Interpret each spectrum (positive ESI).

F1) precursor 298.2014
- (55.0552, 63) C4H7+
- (74.0970, 180) C4H12N+
- (80.0499, 158) C5H6N+
- (83.0859, 164) C6H11+
- (88.0396, 124) C3H6NO2+
- (95.0858, 150) C7H11+
- (113.0962, 54) C7H13O+
- (126.0554, 467) C6H8NO2+
- (128.0711, 61) C6H10NO2+
- (137.0963, 108) C9H13O+
- (168.1018, 326) C9H14NO2+
- (186.1128, 550) C9H16NO3+
- (192.0650, 60)
- (193.1587, 70) C13H21O+
- (206.0810, 70)
- (234.0766, 63)
- (240.1577, 60)
- (252.0862, 91)
- (280.0814, 98)
- (280.1577, 71)
- (280.1896, 390)
- (298.2019, 999) C16H28NO4+ precursor
Ion formula C16H28NO4+; adduct and structure open. Confidence 1.00. Observed at 85 s.

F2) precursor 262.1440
- (72.9716, 12)
- (74.0605, 15) C3H8NO+
- (85.0652, 13) C5H9O+
- (86.0604, 20) C4H8NO+
- (107.0866, 14) C8H11+
- (124.0763, 14) C7H10NO+
- (125.0600, 17) C7H9O2+
- (130.0652, 19) C9H8N+
- (153.0548, 17) C8H9O3+
- (158.0817, 16) C7H12NO3+
- (159.0665, 16)
- (174.0921, 16) C11H12NO+ (C4H8O2 lost)
- (188.0915, 19)
- (202.0867, 18) C12H12NO2+ (C3H8O lost)
- (202.1223, 22)
- (216.1025, 21) C13H14NO2+ (C2H6O lost)
- (218.1178, 26) C13H16NO2+ (C2H4O lost)
- (244.1339, 44) C15H18NO2+ (H2O lost)
- (251.8616, 15)
- (262.1437, 999) C15H20NO3+ precursor
Ion formula C15H20NO3+; adduct and structure open. Confidence 0.97. Observed at 87 s.

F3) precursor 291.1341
- (74.0972, 51) C4H12N+
- (95.0498, 27) C6H7O+
- (106.0650, 21) C7H8N+
- (138.0552, 34) C7H8NO2+
- (139.0597, 24)
- (145.0653, 32) C10H9O+
- (150.0927, 23) C9H12NO+
- (171.1174, 22) C13H15+
- (172.1127, 29) C12H14N+
- (179.0823, 55) C9H11N2O2+
- (199.0757, 24) C13H11O2+ (C2H8N2O2 lost)
- (202.1228, 30) C13H16NO+ (C2H3NO3 lost)
- (228.1020, 29) C14H14NO2+ (CH5NO2 lost)
- (245.1282, 36)
- (255.0779, 35)
- (255.1106, 37)
- (259.1092, 31) C14H15N2O3+ (CH4O lost)
- (273.0900, 45)
- (273.1235, 172) C15H17N2O3+ (H2O lost)
- (273.1552, 34)
- (274.1439, 36)
- (291.1352, 999) C15H19N2O4+ precursor
Ion formula C15H19N2O4+; adduct and structure open. Confidence 0.94. Observed at 88 s.

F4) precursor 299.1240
- (74.0971, 605) C4H12N+
- (95.0495, 248) C6H7O+
- (96.0457, 249) C5H6NO+
- (109.0653, 276) C7H9O+
- (119.0860, 308) C9H11+
- (135.0807, 271) C9H11O+
- (137.0601, 255) C8H9O2+
- (152.0704, 305) C8H10NO2+
- (163.0758, 294) C10H11O2+
- (165.0314, 300)
- (165.0542, 231)
- (166.0865, 240) C9H12NO2+
- (192.1029, 264) C11H14NO2+
- (208.0973, 257) C11H14NO3+ (C2H5NO3 lost)
- (236.0937, 245)
- (239.1019, 288)
- (253.1194, 355) C12H17N2O4+ (CH2O2 lost)
- (267.1344, 274)
- (281.1149, 761) C13H17N2O5+ (H2O lost)
- (281.1521, 229)
- (283.0301, 326)
- (299.1257, 999) C13H19N2O6+ precursor
Ion C13H19N2O6+, likely [M+H]+ of C13H18N2O6; structure open. Confidence 0.80. Observed at 89 s.

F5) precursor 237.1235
- (121.0761, 58) C7H9N2+
- (122.0803, 41)
- (126.0553, 35) C6H8NO2+
- (136.0759, 183) C8H10NO+
- (140.0711, 37) C7H10NO2+ (C5H7NO lost)
- (147.0921, 37) C9H11N2+ (C3H6O3 lost)
- (154.0865, 104) C8H12NO2+ (C4H5NO lost)
- (175.1241, 32) C11H15N2+ (CH2O3 lost)
- (177.1026, 71) C10H13N2O+ (C2H4O2 lost)
- (187.0515, 34)
- (187.0870, 38) C11H11N2O+ (CH6O2 lost)
- (192.1023, 44) C11H14NO2+ (CH3NO lost)
- (201.1014, 47)
- (205.0616, 55)
- (205.0972, 372) C11H13N2O2+ (CH4O lost)
- (205.1327, 45)
- (219.0763, 74)
- (219.1134, 182) C12H15N2O2+ (H2O lost)
- (220.0970, 106) C12H14NO3+ (NH3 lost)
- (220.9164, 33)
- (220.9364, 32)
- (237.1238, 999) C12H17N2O3+ precursor
Ion formula C12H17N2O3+; adduct and structure open. Confidence 0.98. Observed at 89 s.

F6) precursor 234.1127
- (60.0450, 33) C2H6NO+
- (73.0287, 18) C3H5O2+
- (83.0496, 39) C5H7O+
- (85.0652, 17) C5H9O+
- (99.0443, 51) C5H7O2+
- (102.0550, 21) C4H8NO2+
- (111.0441, 26) C6H7O2+
- (142.0872, 18) C7H12NO2+ (C6H4O lost)
- (149.0345, 22)
- (173.0834, 29)
- (174.0916, 22) C11H12NO+ (C2H4O2 lost)
- (188.0737, 15)
- (188.1071, 326) C12H14NO+ (CH2O2 lost)
- (190.1235, 49) C12H16NO+ (CO2 lost)
- (202.1217, 22)
- (206.1186, 25) C12H16NO2+ (CO lost)
- (210.9516, 44)
- (216.1022, 128) C13H14NO2+ (H2O lost)
- (216.1379, 27)
- (228.9538, 22)
- (234.1124, 999) C13H16NO3+ precursor
Ion formula C13H16NO3+; adduct and structure open. Confidence 1.00. Observed at 91 s.

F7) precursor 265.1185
- (109.0650, 33) C7H9O+
- (133.0647, 25) C9H9O+
- (161.1076, 35) C10H13N2+
- (162.0918, 35) C10H12NO+
- (177.0904, 26)
- (191.1185, 30) C11H15N2O+ (C2H2O3 lost)
- (202.0865, 30) C12H12NO2+ (CH5NO2 lost)
- (204.1031, 28) C12H14NO2+ (CH3NO2 lost)
- (205.0981, 55) C11H13N2O2+ (C2H4O2 lost)
- (206.0816, 46) C11H12NO3+ (C2H5NO lost)
- (219.0654, 28) C12H11O4+ (CH6N2 lost)
- (219.1131, 77) C12H15N2O2+ (CH2O2 lost)
- (220.0974, 27) C12H14NO3+ (CH3NO lost)
- (221.1287, 131) C12H17N2O2+ (CO2 lost)
- (233.0934, 56) C12H13N2O3+ (CH4O lost)
- (233.1281, 46)
- (237.1233, 34) C12H17N2O3+ (CO lost)
- (247.0730, 37)
- (247.1079, 227) C13H15N2O3+ (H2O lost)
- (247.1440, 115)
- (248.0923, 43) C13H14NO4+ (NH3 lost)
- (265.1194, 999) C13H17N2O4+ precursor
Ion formula C13H17N2O4+; adduct and structure open. Confidence 1.00. Observed at 91 s.

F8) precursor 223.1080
- (79.0547, 34) C6H7+
- (105.0704, 46) C8H9+
- (107.0859, 33) C8H11+
- (109.0651, 39) C7H9O+
- (121.0652, 34) C8H9O+
- (135.0922, 76) C8H11N2+ (C3H4O3 lost)
- (149.0959, 47) C10H13O+ (CH2N2O2 lost)
- (150.1149, 76) C9H14N2+•
- (163.0733, 33)
- (163.0874, 115) C9H11N2O+ (C2H4O2 lost)
- (177.0527, 48)
- (177.1033, 58) C10H13N2O+ (CH2O2 lost)
- (178.0867, 59) C10H12NO2+ (CH3NO lost)
- (179.1173, 35)
- (181.0980, 120) C9H13N2O2+ (C2H2O lost)
- (191.0817, 70) C10H11N2O2+ (CH4O lost)
- (195.1131, 40) C10H15N2O2+ (CO lost)
- (205.0617, 57)
- (205.0984, 179) C11H13N2O2+ (H2O lost)
- (205.1337, 143)
- (219.8660, 56)
- (223.1080, 999) C11H15N2O3+ precursor
Ion formula C11H15N2O3+; adduct and structure open. Confidence 0.92. Observed at 91 s.
Structure candidates for C11H14N2O3 [M+H]+, most likely first: 5-(cyclopenten-1-yl)-5-ethyl-1,3-diazinane-2,4,6-trione, CCC1(C2=CCCC2)C(=O)NC(=O)NC1=O (14%); CC12CCC(C(=O)C=[N+]=[N-])(OC1=O)C2(C)C (4%); something else (82%)

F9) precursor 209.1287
- (79.0547, 30)
- (91.0545, 25)
- (107.0860, 33) C8H11+
- (110.0605, 110) C6H8NO+ (C5H9NO lost)
- (121.0650, 34) C8H9O+ (C3H8N2O lost)
- (123.0805, 36) C8H11O+ (C3H6N2O lost)
- (135.0807, 58) C9H11O+ (C2H6N2O lost)
- (136.0762, 27)
- (148.1120, 32) C10H14N+ (CH3NO2 lost)
- (149.0600, 32) C9H9O2+ (C2H8N2 lost)
- (149.0963, 52) C10H13O+ (CH4N2O lost)
- (151.0878, 36) C8H11N2O+ (C3H6O lost)
- (162.0790, 35)
- (163.0753, 59) C10H11O2+ (CH6N2 lost)
- (165.0665, 58) C8H9N2O2+ (C3H8 lost)
- (167.0824, 76) C8H11N2O2+ (C3H6 lost)
- (176.0946, 69)
- (177.1026, 46) C10H13N2O+ (CH4O lost)
- (181.0988, 29)
- (191.0891, 39)
- (191.1181, 745) C11H15N2O+ (H2O lost)
- (209.1290, 999) C11H17N2O2+ precursor
Ion formula C11H17N2O2+; adduct and structure open. Confidence 0.99. Observed at 91 s.

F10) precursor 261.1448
- (82.0658, 189) C5H8N+
- (84.0452, 66) C4H6NO+
- (86.0606, 85) C4H8NO+
- (96.0454, 54) C5H6NO+
- (109.0766, 161) C6H9N2+
- (110.0604, 877) C6H8NO+
- (111.0440, 62) C6H7O2+
- (125.0712, 443) C6H9N2O+
- (127.0870, 365) C6H11N2O+
- (128.0711, 179) C6H10NO2+
- (151.0867, 536) C8H11N2O+
- (152.0705, 395) C8H10NO2+
- (167.0816, 226) C8H11N2O2+ (C3H10O3 lost)
- (169.0972, 999) C8H13N2O2+ (C3H8O3 lost)
- (172.1130, 53)
- (187.1106, 81)
- (193.0974, 66) C10H13N2O2+ (CH8O3 lost)
- (201.1035, 74)
- (211.1077, 725) C10H15N2O3+ (CH6O2 lost)
- (229.0969, 242)
- (229.1195, 142) C10H17N2O4+ (CH4O lost)
- (243.1131, 127)
Ion C11H21N2O5+, likely [M+H]+ of C11H20N2O5; structure open. Class: Organooxygen compounds. Confidence 0.98. Observed at 93 s.

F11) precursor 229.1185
- (70.0657, 95) C4H8N+
- (82.0658, 331) C5H8N+
- (86.0604, 88) C4H8NO+
- (98.0611, 62) C5H8NO+
- (100.0763, 70) C5H10NO+
- (109.0764, 187) C6H9N2+
- (110.0604, 999) C6H8NO+
- (111.0447, 139) C6H7O2+
- (114.0919, 123) C6H12NO+
- (125.0713, 290) C6H9N2O+
- (127.0870, 417) C6H11N2O+
- (128.0709, 287) C6H10NO2+
- (151.0869, 341) C8H11N2O+ (C2H6O3 lost)
- (152.0710, 320) C8H10NO2+ (C2H7NO2 lost)
- (152.1069, 104) C9H14NO+ (CH3NO3 lost)
- (167.0823, 75) C8H11N2O2+ (C2H6O2 lost)
- (169.0974, 733) C8H13N2O2+ (C2H4O2 lost)
- (183.1153, 64)
- (194.1175, 95)
- (211.1086, 242) C10H15N2O3+ (H2O lost)
- (220.9735, 87)
- (220.9967, 80)
Ion formula C10H17N2O4+; adduct and structure open. Confidence 1.00. Observed at 93 s.

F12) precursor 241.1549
- (69.0706, 81) C5H9+
- (71.0862, 64) C5H11+
- (72.0816, 81) C4H10N+
- (83.0497, 24)
- (85.0654, 30)
- (96.0812, 243) C6H10N+
- (97.0652, 49) C6H9O+
- (100.0760, 30)
- (110.0604, 32)
- (111.0444, 47) C6H7O2+
- (113.1076, 31)
- (114.0917, 999) C6H12NO+
- (128.0706, 42) C6H10NO2+
- (141.0661, 26)
- (178.1227, 41) C11H16NO+ (CH5NO2 lost)
- (196.0966, 24)
- (206.1176, 56) C12H16NO2+ (H2O + NH3 lost)
- (209.1295, 28)
- (213.1591, 33)
- (223.1073, 26)
- (224.1282, 59) C12H18NO3+ (NH3 lost)
- (241.1567, 156) C12H21N2O3+ precursor
Ion formula C12H21N2O3+; adduct and structure open. Confidence 1.00. Observed at 93 s.

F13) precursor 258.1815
- (69.0706, 27)
- (71.0863, 27)
- (72.0814, 35)
- (96.0813, 136) C6H10N+
- (97.0653, 23)
- (100.0762, 76) C5H10NO+
- (111.0445, 55) C6H7O2+
- (114.0917, 999) C6H12NO+
- (128.0709, 139) C6H10NO2+
- (131.1181, 76) C6H15N2O+
- (178.1229, 29)
- (180.1388, 13)
- (206.1178, 72)
- (213.1599, 37)
- (224.1284, 96)
- (241.1549, 148) C12H21N2O3+ (NH3 lost)
- (258.1816, 26) C12H24N3O3+ precursor
Ion formula C12H24N3O3+; adduct and structure open. Confidence 1.00. Observed at 94 s.

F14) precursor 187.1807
- (55.9351, 64)
- (57.0706, 208) C4H9+
- (71.0861, 28)
- (72.9377, 31)
- (74.0971, 155) C4H12N+
- (79.0548, 27)
- (88.0220, 24)
- (90.9480, 46)
- (96.0810, 37)
- (100.0763, 40) C5H10NO+ (C5H13N lost)
- (111.0442, 23)
- (113.9639, 35)
- (114.0553, 34)
- (114.0916, 150) C6H12NO+ (C4H11N lost)
- (123.9458, 24)
- (128.9512, 27)
- (156.0652, 36)
- (163.9398, 26)
- (169.1698, 29)
- (170.1541, 999) C10H20NO+ (NH3 lost)
- (181.9510, 35)
- (187.1805, 208) C10H23N2O+ precursor
Ion C10H23N2O+, likely [M+H]+ of C10H22N2O; structure open. Confidence 0.96. Observed at 94 s.

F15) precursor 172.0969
- (55.0549, 49) C4H7+
- (57.0342, 76) C3H5O+
- (60.0450, 60) C2H6NO+
- (69.0341, 164) C4H5O+
- (72.0449, 57) C3H6NO+
- (83.0496, 48) C5H7O+ (C3H7NO2 lost)
- (84.0812, 48) C5H10N+ (C3H4O3 lost)
- (85.0653, 182) C5H9O+ (C3H5NO2 lost)
- (89.0713, 56)
- (89.9404, 55)
- (95.0497, 78) C6H7O+ (C2H7NO2 lost)
- (96.0448, 999) C5H6NO+ (C3H8O2 lost)
- (98.0606, 102) C5H8NO+ (C3H6O2 lost)
- (110.0603, 142) C6H8NO+ (C2H6O2 lost)
- (112.0759, 227) C6H10NO+ (C2H4O2 lost)
- (113.0600, 637) C6H9O2+ (C2H5NO lost)
- (130.0863, 75) C6H12NO2+ (C2H2O lost)
- (130.9668, 59)
- (148.9771, 185)
- (149.9405, 51)
- (154.0862, 275) C8H12NO2+ (H2O lost)
- (172.0970, 820) C8H14NO3+ precursor
Ion formula C8H14NO3+; adduct and structure open. Confidence 0.99. Observed at 96 s.

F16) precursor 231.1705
- (55.0549, 54) C4H7+
- (69.0705, 16)
- (71.0861, 11)
- (72.0814, 17)
- (73.0654, 12)
- (79.0549, 12)
- (83.0497, 27)
- (96.0813, 25)
- (97.0653, 14)
- (101.0601, 39)
- (114.0916, 999) C6H12NO+
- (131.1180, 219) C6H15N2O+
- (213.1597, 163) C11H21N2O2+ (H2O lost)
- (214.1438, 93) C11H20NO3+ (NH3 lost)
- (231.1707, 55) C11H23N2O3+ precursor
Ion formula C11H23N2O3+; adduct and structure open. Confidence 0.96. Observed at 98 s.
Structure candidates for C11H22N2O3 [M+H]+, most likely first: 6-(5-hydroxypentanoylamino)hexanamide, NC(=O)CCCCCNC(=O)CCCCO (25%); something else (75%)

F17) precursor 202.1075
- (75.0448, 145) C3H7O2+
- (82.0657, 134) C5H8N+
- (83.0497, 249) C5H7O+
- (84.0450, 819) C4H6NO+
- (86.0605, 216) C4H8NO+
- (95.0609, 181)
- (98.0604, 349) C5H8NO+
- (99.0442, 97) C5H7O2+
- (100.0763, 100) C5H10NO+
- (110.0605, 157) C6H8NO+ (C3H8O3 lost)
- (111.0446, 440) C6H7O2+ (C3H9NO2 lost)
- (111.0552, 234)
- (114.0915, 113) C6H12NO+ (C3H4O3 lost)
- (124.0764, 130) C7H10NO+ (C2H6O3 lost)
- (125.0600, 100) C7H9O2+ (C2H7NO2 lost)
- (126.0551, 625) C6H8NO2+ (C3H8O2 lost)
- (128.0709, 999) C6H10NO2+ (C3H6O2 lost)
- (140.0710, 280) C7H10NO2+ (C2H6O2 lost)
- (142.0864, 230) C7H12NO2+ (C2H4O2 lost)
- (143.0703, 88) C7H11O3+ (C2H5NO lost)
- (170.0813, 265) C8H12NO3+ (CH4O lost)
- (202.1065, 138) C9H16NO4+ precursor
Ion formula C9H16NO4+; adduct and structure open. Confidence 1.00. Observed at 100 s.

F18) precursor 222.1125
- (73.0476, 30)
- (147.0682, 139) C9H9NO+•
- (148.0754, 77) C9H10NO+ (C3H6O2 lost)
- (149.0592, 27)
- (150.0916, 47) C9H12NO+ (C3H4O2 lost)
- (161.0830, 97)
- (162.0907, 65)
- (163.0740, 33)
- (176.0696, 32)
- (176.1071, 742) C11H14NO+ (CH2O2 lost)
- (176.1420, 23)
- (180.0669, 24)
- (183.8478, 24)
- (189.0785, 29)
- (190.0860, 176)
- (190.1220, 31)
- (194.0810, 41) C10H12NO3+ (C2H4 lost)
- (194.1174, 40) C11H16NO2+ (CO lost)
- (194.1361, 31)
- (204.0661, 61)
- (204.1021, 876) C12H14NO2+ (H2O lost)
- (222.1120, 999) C12H16NO3+ precursor
Ion C12H16NO3+, likely [M+H]+ of C12H15NO3; structure open. Confidence 0.91. Observed at 100 s.

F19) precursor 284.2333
- (58.0659, 128) C3H8N+
- (69.0707, 81) C5H9+
- (74.0970, 48) C4H12N+
- (79.0548, 58) C6H7+
- (84.0451, 86) C4H6NO+
- (96.0814, 75) C6H10N+
- (114.0917, 455) C6H12NO+
- (121.1019, 35)
- (154.1227, 999) C9H16NO+
- (171.1493, 524) C9H19N2O+
- (175.0756, 29)
- (178.0870, 35)
- (206.0814, 33)
- (206.1164, 37)
- (227.1747, 115)
- (238.1066, 31)
- (266.1032, 64)
- (266.2223, 72)
- (267.2064, 305)
- (268.9787, 55)
- (269.9795, 119)
- (284.2336, 563) C15H30N3O2+ precursor
Ion C15H30N3O2+, likely [M+H]+ of C15H29N3O2; structure open. Confidence 0.97. Observed at 101 s.

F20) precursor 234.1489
- (58.0658, 134) C3H8N+
- (60.0814, 68) C3H10N+
- (73.0290, 25) C3H5O2+
- (83.0497, 112) C5H7O+
- (84.0448, 36) C4H6NO+
- (85.0285, 25) C4H5O2+
- (86.0606, 24) C4H8NO+
- (98.0606, 22) C5H8NO+
- (99.0442, 30) C5H7O2+
- (110.0603, 52) C6H8NO+
- (111.0444, 131) C6H7O2+
- (126.0550, 32) C6H8NO2+
- (128.0707, 214) C6H10NO2+
- (129.0703, 142) C10H9+
- (131.0854, 26) C10H11+
- (147.0812, 20) C10H11O+ (C4H9NO lost)
- (152.0711, 32) C8H10NO2+ (C6H10 lost)
- (157.0644, 62) C11H9O+ (C3H11NO lost)
- (170.0814, 137)
- (188.1443, 20) C13H18N+ (CH2O2 lost)
- (216.1380, 26)
- (234.1488, 999) C14H20NO2+ precursor
Ion formula C14H20NO2+; adduct and structure open. Confidence 0.93. Observed at 101 s.

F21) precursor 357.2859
- (69.0705, 43) C5H9+
- (79.0547, 21)
- (96.0812, 172) C6H10N+
- (97.0652, 18)
- (113.1077, 66) C6H13N2+
- (114.0916, 928) C6H12NO+
- (115.0757, 11)
- (131.1180, 230) C6H15N2O+
- (209.1648, 170) C12H21N2O+
- (210.1492, 15)
- (226.1915, 57) C12H24N3O+
- (227.1754, 663) C12H23N2O2+
- (228.1588, 13)
- (244.2019, 395) C12H26N3O2+
- (322.2488, 74)
- (339.2755, 79)
- (340.2593, 232)
- (357.2857, 999) C18H37N4O3+ precursor
Ion C18H37N4O3+, likely [M+H]+ of C18H36N4O3; structure open. Confidence 0.99. Observed at 102 s.
Structure candidates for C18H36N4O3 [M+H]+, most likely first: NCCCCCC(=O)NCCCCCC(=O)NCCCCCC(N)=O (in silico) (21%); something else (79%)

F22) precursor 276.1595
- (75.0185, 11)
- (97.0297, 13) C5H5O2+
- (128.0708, 16) C6H10NO2+
- (131.0730, 12) C9H9N+•
- (146.0963, 34) C10H12N+
- (152.0706, 14) C8H10NO2+
- (198.1276, 35) C14H16N+ (C2H6O3 lost)
- (202.1228, 35) C13H16NO+ (C3H6O2 lost)
- (206.1180, 42) C12H16NO2+ (C4H6O lost)
- (216.1016, 28)
- (216.1387, 30) C14H18NO+ (C2H4O2 lost)
- (232.1328, 16)
- (258.1490, 28) C16H20NO2+ (H2O lost)
- (276.1595, 999) C16H22NO3+ precursor
Ion formula C16H22NO3+; adduct and structure open. Confidence 0.96. Observed at 103 s.

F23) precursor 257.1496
- (83.0501, 13)
- (85.0291, 17)
- (95.0499, 19)
- (96.0812, 31)
- (99.0445, 31)
- (109.0288, 15)
- (111.0448, 15)
- (113.0604, 17)
- (114.0917, 999) C6H12NO+
- (151.0751, 21)
- (152.0711, 25)
- (155.0851, 18)
- (165.1031, 23)
- (166.0868, 14)
- (180.0655, 18)
- (183.1145, 16)
- (197.1297, 23)
- (219.8344, 40)
- (219.8563, 14)
- (239.1099, 16)
- (240.1229, 115)
- (257.1522, 133) C12H21N2O4+ precursor
Ion formula C12H21N2O4+; adduct and structure open. Confidence 0.99. Observed at 103 s.

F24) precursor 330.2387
- (52.9992, 35)
- (57.0706, 60) C4H9+
- (74.0971, 999) C4H12N+
- (96.0808, 78) C6H10N+
- (104.0710, 190) C4H10NO2+
- (114.0917, 741) C6H12NO+
- (120.0808, 38)
- (126.0558, 50) C6H8NO2+
- (168.1016, 66) C9H14NO2+
- (200.1284, 283) C10H18NO3+
- (217.1545, 168) C10H21N2O3+
- (227.1748, 88)
- (230.0508, 34)
- (234.0782, 46)
- (238.1113, 39)
- (240.1235, 177)
- (257.1496, 130) C12H21N2O4+ (C4H11N lost)
- (264.0165, 40)
- (303.3307, 43)
- (312.1088, 59)
- (313.2098, 84)
- (330.2402, 162) C16H32N3O4+ precursor
Ion formula C16H32N3O4+; adduct and structure open. Confidence 0.94. Observed at 104 s.

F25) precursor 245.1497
- (69.0706, 50) C5H9+
- (71.0861, 40) C5H11+
- (72.0813, 63) C4H10N+
- (86.0605, 22)
- (87.0446, 49) C4H7O2+
- (96.0812, 111) C6H10N+
- (97.0651, 51) C6H9O+
- (100.0761, 277) C5H10NO+
- (111.0443, 26)
- (114.0554, 88) C5H8NO2+
- (114.0916, 999) C6H12NO+
- (115.0396, 36)
- (126.0550, 18)
- (128.0711, 26)
- (131.1181, 44) C6H15N2O+
- (182.1178, 46) C10H16NO2+ (CH5NO2 lost)
- (192.1022, 29)
- (200.1279, 27)
- (210.1126, 127) C11H16NO3+ (H2O + NH3 lost)
- (227.1391, 75) C11H19N2O3+ (H2O lost)
- (228.1228, 78)
- (228.1589, 25)
Ion C11H21N2O4+, likely [M+H]+ of C11H20N2O4; structure open. Confidence 0.87. Observed at 104 s.

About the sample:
Source given for the study: environmental samples
Instrument: Q Exactive HF
Preparation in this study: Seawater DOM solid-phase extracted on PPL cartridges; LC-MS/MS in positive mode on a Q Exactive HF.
This injection: method: LC-MS/MS positive mode, Q Exactive HF; material: seawater dissolved organic matter; extract: PPL solid-phase extraction; setting: ocean cast 43
Dataset: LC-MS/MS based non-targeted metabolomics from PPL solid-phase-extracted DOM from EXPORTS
Keywords: DOM, LC-MS/MS
